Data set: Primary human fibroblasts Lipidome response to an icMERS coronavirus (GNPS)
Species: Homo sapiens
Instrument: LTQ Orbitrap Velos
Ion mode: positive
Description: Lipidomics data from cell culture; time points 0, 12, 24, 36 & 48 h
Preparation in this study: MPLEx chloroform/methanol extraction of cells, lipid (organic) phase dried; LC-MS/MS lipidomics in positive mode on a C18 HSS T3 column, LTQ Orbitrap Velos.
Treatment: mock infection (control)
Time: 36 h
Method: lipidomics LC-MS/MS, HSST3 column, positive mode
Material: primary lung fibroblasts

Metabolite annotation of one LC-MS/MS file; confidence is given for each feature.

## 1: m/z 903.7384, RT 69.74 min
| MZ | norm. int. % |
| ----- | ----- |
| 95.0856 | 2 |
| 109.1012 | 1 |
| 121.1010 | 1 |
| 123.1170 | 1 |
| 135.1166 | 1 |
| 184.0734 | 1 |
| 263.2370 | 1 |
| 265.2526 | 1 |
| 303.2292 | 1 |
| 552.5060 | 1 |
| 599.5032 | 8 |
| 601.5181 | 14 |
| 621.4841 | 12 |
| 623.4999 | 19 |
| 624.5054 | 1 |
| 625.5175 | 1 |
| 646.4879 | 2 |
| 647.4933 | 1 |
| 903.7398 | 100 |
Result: Ion C57H100NaO6+, likely [M+Na]+ of C57H100O6; structure open. (p = 0.95).
Annotated peaks: 903.7398 = C57H100NaO6+ (precursor); 303.2292 = C18H32NaO2+; 265.2526 = C18H33O+; 263.2370 = C18H31O+; 135.1166 = C10H15+; 123.1170 = C9H15+; 121.1010 = C9H13+; 109.1012 = C8H13+; 95.0856 = C7H11+

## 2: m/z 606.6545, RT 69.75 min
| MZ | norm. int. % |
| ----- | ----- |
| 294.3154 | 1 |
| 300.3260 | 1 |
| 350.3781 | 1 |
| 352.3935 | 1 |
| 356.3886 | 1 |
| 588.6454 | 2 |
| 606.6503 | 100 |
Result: The ion is best explained as C41H84NO+.
Annotated peaks: 606.6503 = C41H84NO+ (precursor); 588.6454 = C41H82N+ (H2O lost); 356.3886 = C23H50NO+; 352.3935 = C24H50N+; 350.3781 = C24H48N+; 300.3260 = C19H42NO+; 294.3154 = C20H40N+

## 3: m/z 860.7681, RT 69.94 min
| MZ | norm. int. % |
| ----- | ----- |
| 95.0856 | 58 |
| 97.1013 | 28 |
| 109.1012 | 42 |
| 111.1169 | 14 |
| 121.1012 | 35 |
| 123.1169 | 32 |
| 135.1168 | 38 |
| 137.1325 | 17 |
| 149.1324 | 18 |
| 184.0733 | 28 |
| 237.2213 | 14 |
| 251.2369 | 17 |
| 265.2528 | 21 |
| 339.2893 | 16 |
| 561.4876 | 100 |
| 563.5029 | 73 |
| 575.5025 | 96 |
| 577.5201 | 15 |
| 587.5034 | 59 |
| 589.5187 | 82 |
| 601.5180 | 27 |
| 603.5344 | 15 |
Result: [M+NH4]+ of TG 51:3, C54H98O6 (rule-based lipid annotation). Only the total of carbons and double bonds is known.
Annotated peaks: 603.5344 = C39H71O4+; 601.5180 = C39H69O4+; 589.5187 = C38H69O4+; 587.5034 = C38H67O4+; 577.5201 = C37H69O4+; 575.5025 = C37H67O4+; 563.5029 = C36H67O4+; 561.4876 = C36H65O4+; 339.2893 = C21H39O3+; 265.2528 = C18H33O+; 251.2369 = C17H31O+; 237.2213 = C16H29O+; 149.1324 = C11H17+; 137.1325 = C10H17+; 135.1168 = C10H15+; 123.1169 = C9H15+; 121.1012 = C9H13+; 111.1169 = C8H15+; 109.1012 = C8H13+; 97.1013 = C7H13+; 95.0856 = C7H11+

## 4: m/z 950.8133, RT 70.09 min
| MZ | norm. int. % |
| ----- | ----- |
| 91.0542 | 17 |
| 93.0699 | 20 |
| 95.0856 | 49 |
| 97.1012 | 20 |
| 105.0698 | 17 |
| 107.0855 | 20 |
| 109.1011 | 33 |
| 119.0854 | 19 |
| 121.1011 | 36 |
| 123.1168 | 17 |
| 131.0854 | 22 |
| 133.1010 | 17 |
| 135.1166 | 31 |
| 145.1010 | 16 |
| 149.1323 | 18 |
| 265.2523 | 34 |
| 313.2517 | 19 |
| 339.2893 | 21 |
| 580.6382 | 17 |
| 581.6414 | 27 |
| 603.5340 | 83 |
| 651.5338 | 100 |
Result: Lipid: TG 58:7 (C61H104O6, [M+NH4]+). Sum composition; the individual chains are not resolved.
Annotated peaks: 651.5338 = C43H71O4+; 603.5340 = C39H71O4+; 580.6382 = C39H82NO+; 339.2893 = C21H39O3+; 313.2517 = C22H33O+; 265.2523 = C18H33O+; 149.1323 = C11H17+; 145.1010 = C11H13+; 135.1166 = C10H15+; 133.1010 = C10H13+; 131.0854 = C10H11+; 123.1168 = C9H15+; 121.1011 = C9H13+; 119.0854 = C9H11+; 109.1011 = C8H13+; 107.0855 = C8H11+; 105.0698 = C8H9+; 97.1012 = C7H13+; 95.0856 = C7H11+; 93.0699 = C7H9+; 91.0542 = C7H7+

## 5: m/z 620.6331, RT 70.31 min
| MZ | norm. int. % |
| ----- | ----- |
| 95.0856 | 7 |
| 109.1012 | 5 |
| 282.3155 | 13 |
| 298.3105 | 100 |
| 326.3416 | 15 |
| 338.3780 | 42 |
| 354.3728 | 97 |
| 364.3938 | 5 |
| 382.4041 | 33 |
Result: The ion is C41H82NO2+. (p = 0.97).
Annotated peaks: 382.4041 = C25H52NO+; 364.3938 = C25H50N+; 354.3728 = C23H48NO+; 338.3780 = C23H48N+; 326.3416 = C21H44NO+; 298.3105 = C19H40NO+; 282.3155 = C19H40N+; 109.1012 = C8H13+; 95.0856 = C7H11+

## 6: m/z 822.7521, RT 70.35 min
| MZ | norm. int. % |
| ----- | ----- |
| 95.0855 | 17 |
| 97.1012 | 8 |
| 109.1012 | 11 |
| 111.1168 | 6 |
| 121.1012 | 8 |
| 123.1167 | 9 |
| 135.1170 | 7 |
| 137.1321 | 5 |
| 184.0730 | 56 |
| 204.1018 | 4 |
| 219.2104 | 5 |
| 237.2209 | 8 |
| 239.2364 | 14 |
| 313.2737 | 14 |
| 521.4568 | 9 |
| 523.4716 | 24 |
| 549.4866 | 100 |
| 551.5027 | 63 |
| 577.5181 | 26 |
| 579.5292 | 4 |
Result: triacylglycerol; TG 48:1; C51H96O6; [M+NH4]+.
Annotated peaks: 577.5181 = C37H69O4+; 551.5027 = C35H67O4+; 549.4866 = C35H65O4+; 523.4716 = C33H63O4+; 521.4568 = C33H61O4+; 313.2737 = C19H37O3+; 239.2364 = C16H31O+; 237.2209 = C16H29O+; 219.2104 = C16H27+; 204.1018 = C12H14NO2+; 137.1321 = C10H17+; 135.1170 = C10H15+; 123.1167 = C9H15+; 121.1012 = C9H13+; 111.1168 = C8H15+; 109.1012 = C8H13+; 97.1012 = C7H13+; 95.0855 = C7H11+

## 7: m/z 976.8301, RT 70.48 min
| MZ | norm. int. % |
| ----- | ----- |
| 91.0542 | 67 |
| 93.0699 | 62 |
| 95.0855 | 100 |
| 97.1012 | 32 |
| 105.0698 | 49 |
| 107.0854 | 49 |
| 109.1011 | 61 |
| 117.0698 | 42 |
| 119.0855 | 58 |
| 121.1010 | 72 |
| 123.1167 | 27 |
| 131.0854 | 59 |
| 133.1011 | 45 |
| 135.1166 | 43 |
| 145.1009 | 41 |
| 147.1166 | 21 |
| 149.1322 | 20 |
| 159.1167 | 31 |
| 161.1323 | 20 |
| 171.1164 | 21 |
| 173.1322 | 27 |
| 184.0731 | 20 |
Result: Ion formula probably C63H110NO6+.
Annotated peaks: 184.0731 = C9H12O4+•; 173.1322 = C13H17+; 171.1164 = C13H15+; 161.1323 = C12H17+; 159.1167 = C12H15+; 149.1322 = C11H17+; 147.1166 = C11H15+; 145.1009 = C11H13+; 135.1166 = C10H15+; 133.1011 = C10H13+; 131.0854 = C10H11+; 123.1167 = C9H15+; 121.1010 = C9H13+; 119.0855 = C9H11+; 117.0698 = C9H9+; 109.1011 = C8H13+; 107.0854 = C8H11+; 105.0698 = C8H9+; 97.1012 = C7H13+; 95.0855 = C7H11+; 93.0699 = C7H9+; 91.0542 = C7H7+

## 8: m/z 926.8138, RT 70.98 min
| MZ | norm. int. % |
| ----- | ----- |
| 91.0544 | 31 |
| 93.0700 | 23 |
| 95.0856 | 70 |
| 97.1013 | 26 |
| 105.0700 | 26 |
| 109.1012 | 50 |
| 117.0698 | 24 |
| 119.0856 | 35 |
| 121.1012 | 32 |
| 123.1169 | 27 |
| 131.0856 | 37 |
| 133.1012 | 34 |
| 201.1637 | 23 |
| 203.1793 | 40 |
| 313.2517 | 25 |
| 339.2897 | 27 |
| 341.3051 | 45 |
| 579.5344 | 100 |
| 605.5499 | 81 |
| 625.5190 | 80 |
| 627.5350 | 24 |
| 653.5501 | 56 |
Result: Level 3: TG 56:5 | C59H104O6 | [M+NH4]+. Only the total of carbons and double bonds is known.
Annotated peaks: 653.5501 = C43H73O4+; 627.5350 = C41H71O4+; 625.5190 = C41H69O4+; 605.5499 = C39H73O4+; 579.5344 = C37H71O4+; 341.3051 = C21H41O3+; 339.2897 = C21H39O3+; 313.2517 = C22H33O+; 203.1793 = C15H23+; 201.1637 = C15H21+; 133.1012 = C10H13+; 131.0856 = C10H11+; 123.1169 = C9H15+; 121.1012 = C9H13+; 119.0856 = C9H11+; 117.0698 = C9H9+; 109.1012 = C8H13+; 105.0700 = C8H9+; 97.1013 = C7H13+; 95.0856 = C7H11+; 93.0700 = C7H9+; 91.0544 = C7H7+

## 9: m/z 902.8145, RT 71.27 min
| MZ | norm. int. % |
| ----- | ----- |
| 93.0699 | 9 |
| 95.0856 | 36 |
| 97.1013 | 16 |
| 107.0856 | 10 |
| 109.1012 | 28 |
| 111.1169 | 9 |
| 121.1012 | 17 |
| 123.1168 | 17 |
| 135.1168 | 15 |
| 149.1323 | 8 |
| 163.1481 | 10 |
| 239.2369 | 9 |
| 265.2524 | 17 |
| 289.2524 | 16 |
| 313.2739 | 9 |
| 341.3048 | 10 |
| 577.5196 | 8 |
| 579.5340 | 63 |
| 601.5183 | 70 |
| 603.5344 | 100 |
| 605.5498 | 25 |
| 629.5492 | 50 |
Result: Level 3: TG 54:3 | C57H104O6 | [M+NH4]+.
Annotated peaks: 629.5492 = C41H73O4+; 605.5498 = C39H73O4+; 603.5344 = C39H71O4+; 601.5183 = C39H69O4+; 579.5340 = C37H71O4+; 577.5196 = C37H69O4+; 341.3048 = C21H41O3+; 313.2739 = C19H37O3+; 289.2524 = C20H33O+; 265.2524 = C18H33O+; 239.2369 = C16H31O+; 163.1481 = C12H19+; 149.1323 = C11H17+; 135.1168 = C10H15+; 123.1168 = C9H15+; 121.1012 = C9H13+; 111.1169 = C8H15+; 109.1012 = C8H13+; 107.0856 = C8H11+; 97.1013 = C7H13+; 95.0856 = C7H11+; 93.0699 = C7H9+

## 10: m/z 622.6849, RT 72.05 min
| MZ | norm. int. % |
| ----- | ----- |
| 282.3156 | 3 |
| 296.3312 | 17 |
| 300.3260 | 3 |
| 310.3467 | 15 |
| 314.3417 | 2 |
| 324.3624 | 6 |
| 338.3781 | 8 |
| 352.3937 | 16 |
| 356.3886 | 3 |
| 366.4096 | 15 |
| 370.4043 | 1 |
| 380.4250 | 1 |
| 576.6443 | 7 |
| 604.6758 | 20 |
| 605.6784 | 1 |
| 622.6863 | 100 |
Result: Ion C42H88NO+, likely [M+H]+ of C42H87NO; structure open. (p = 0.83).
Annotated peaks: 622.6863 = C42H88NO+ (precursor); 604.6758 = C42H86N+ (H2O lost); 576.6443 = C40H82N+ (C2H6O lost); 380.4250 = C26H54N+; 370.4043 = C24H52NO+; 366.4096 = C25H52N+; 356.3886 = C23H50NO+; 352.3937 = C24H50N+; 338.3781 = C23H48N+; 324.3624 = C22H46N+; 314.3417 = C20H44NO+; 310.3467 = C21H44N+; 300.3260 = C19H42NO+; 296.3312 = C20H42N+; 282.3156 = C19H40N+

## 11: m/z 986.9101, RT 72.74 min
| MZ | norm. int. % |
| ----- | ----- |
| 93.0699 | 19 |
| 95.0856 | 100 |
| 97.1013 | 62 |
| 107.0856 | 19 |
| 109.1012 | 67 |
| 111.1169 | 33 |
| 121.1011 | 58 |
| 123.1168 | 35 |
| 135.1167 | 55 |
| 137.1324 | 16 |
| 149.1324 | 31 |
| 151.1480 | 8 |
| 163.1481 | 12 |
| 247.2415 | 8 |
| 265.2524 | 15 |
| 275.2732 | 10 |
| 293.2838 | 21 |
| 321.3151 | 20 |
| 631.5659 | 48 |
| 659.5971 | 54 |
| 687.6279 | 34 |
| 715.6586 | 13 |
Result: triacylglycerol; TG 60:3; C63H116O6; [M+NH4]+. Only the total of carbons and double bonds is known.
Annotated peaks: 715.6586 = C47H87O4+; 687.6279 = C45H83O4+; 659.5971 = C43H79O4+; 631.5659 = C41H75O4+; 321.3151 = C22H41O+; 293.2838 = C20H37O+; 275.2732 = C20H35+; 265.2524 = C18H33O+; 247.2415 = C18H31+; 163.1481 = C12H19+; 151.1480 = C11H19+; 149.1324 = C11H17+; 137.1324 = C10H17+; 135.1167 = C10H15+; 123.1168 = C9H15+; 121.1011 = C9H13+; 111.1169 = C8H15+; 109.1012 = C8H13+; 107.0856 = C8H11+; 97.1013 = C7H13+; 95.0856 = C7H11+; 93.0699 = C7H9+

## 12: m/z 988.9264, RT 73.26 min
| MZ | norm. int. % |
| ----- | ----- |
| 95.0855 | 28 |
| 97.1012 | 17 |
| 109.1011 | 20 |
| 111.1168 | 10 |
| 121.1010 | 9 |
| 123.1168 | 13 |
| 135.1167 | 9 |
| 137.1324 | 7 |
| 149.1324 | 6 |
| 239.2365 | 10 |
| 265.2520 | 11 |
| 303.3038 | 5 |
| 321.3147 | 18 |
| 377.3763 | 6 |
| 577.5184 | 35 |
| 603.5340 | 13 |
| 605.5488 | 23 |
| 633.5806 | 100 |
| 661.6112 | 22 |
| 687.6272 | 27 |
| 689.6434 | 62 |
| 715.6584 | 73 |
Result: Lipid: TG 60:2 (C63H118O6, [M+NH4]+).
Annotated peaks: 715.6584 = C47H87O4+; 689.6434 = C45H85O4+; 687.6272 = C45H83O4+; 661.6112 = C43H81O4+; 633.5806 = C41H77O4+; 605.5488 = C39H73O4+; 603.5340 = C39H71O4+; 577.5184 = C37H69O4+; 377.3763 = C26H49O+; 321.3147 = C22H41O+; 303.3038 = C22H39+; 265.2520 = C18H33O+; 239.2365 = C16H31O+; 149.1324 = C11H17+; 137.1324 = C10H17+; 135.1167 = C10H15+; 123.1168 = C9H15+; 121.1010 = C9H13+; 111.1168 = C8H15+; 109.1011 = C8H13+; 97.1012 = C7H13+; 95.0855 = C7H11+
